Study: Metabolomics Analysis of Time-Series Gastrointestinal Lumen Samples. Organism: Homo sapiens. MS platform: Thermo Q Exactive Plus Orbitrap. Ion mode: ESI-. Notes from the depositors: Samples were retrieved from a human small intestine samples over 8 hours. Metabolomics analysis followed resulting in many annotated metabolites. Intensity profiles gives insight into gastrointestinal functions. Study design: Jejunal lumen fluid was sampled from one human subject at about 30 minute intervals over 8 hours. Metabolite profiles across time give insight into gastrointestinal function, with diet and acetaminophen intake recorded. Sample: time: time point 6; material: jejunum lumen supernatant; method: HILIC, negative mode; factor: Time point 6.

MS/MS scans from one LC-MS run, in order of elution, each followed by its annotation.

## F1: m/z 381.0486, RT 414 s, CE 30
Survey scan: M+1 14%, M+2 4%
71.0122 2
79.9558 48
123.0073 9
137.0233 1
138.0307 35
139.0386 12 C7H7O3-
151.0383 2
181.0490 5 C9H9O4-
217.9876 4
301.0918 3 C13H17O8-
381.0486 100 C13H17O11S- (precursor)
C13H17O11S-; most likely C13H18O11S as [M-H]-. No structure assigned. Likely class: Organic sulfuric acids and derivatives. Confidence 0.99.
Structure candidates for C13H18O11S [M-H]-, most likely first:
- COc1cc(OC2OC(CO)C(O)C(O)C2O)ccc1OS(=O)(=O)O (in silico) (13%)
- something else (87%)

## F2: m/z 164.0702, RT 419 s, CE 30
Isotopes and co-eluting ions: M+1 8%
72.0075 30 C2H2NO2-
147.0436 100 C9H7O2-
164.0702 64 C9H10NO2- (precursor)
C9H10NO2-; most likely C9H11NO2 as [M-H]-. No structure assigned. Confidence 0.96.
Structure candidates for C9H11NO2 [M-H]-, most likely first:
- Phenylalanine, NC(Cc1ccccc1)C(=O)O (15%)
- something else (85%)

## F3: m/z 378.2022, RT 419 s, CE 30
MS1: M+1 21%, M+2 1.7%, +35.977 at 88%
115.0860 14 C5H11N2O-
116.0700 95 C5H10NO2-
119.0483 6 C8H7O-
125.0704 6 C6H9N2O-
129.1019 8 C6H13N2O-
155.0810 10 C7H11N2O2-
218.1175 32 C13H16NO2-
228.1706 29
261.1233 25 C14H17N2O3-
272.1606 10
378.2019 100 C19H28N3O5- (precursor)
The ion is C19H28N3O5-. Confidence 1.00.

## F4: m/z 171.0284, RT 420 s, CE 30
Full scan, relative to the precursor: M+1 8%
55.0174 11 C3H3O-
57.0330 67 C3H5O-
59.0124 10 C2H3O2-
68.9965 12 C3HO2-
71.0123 26 C3H3O2-
73.0280 11 C3H5O2-
85.0279 32 C4H5O2-
96.9917 15 C4HO3-
109.0280 15 C6H5O2-
111.0074 11 C5H3O3-
113.0228 100 C5H5O3-
153.0178 17 C7H5O4-
153.0814 11
171.0295 14 C7H7O5- (precursor)
The ion is C7H7O5-. Confidence 1.00.

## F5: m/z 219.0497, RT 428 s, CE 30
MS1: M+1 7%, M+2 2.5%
59.0122 7 C2H3O2-
69.0330 96 C4H5O-
71.0124 5 C3H3O2-
82.1174 4
85.0283 4
97.0280 85 C5H5O2-
99.0071 100 C4H3O3-
141.0175 58 C6H5O4-
155.9476 4
The ion is C8H11O7-. Confidence 0.99.
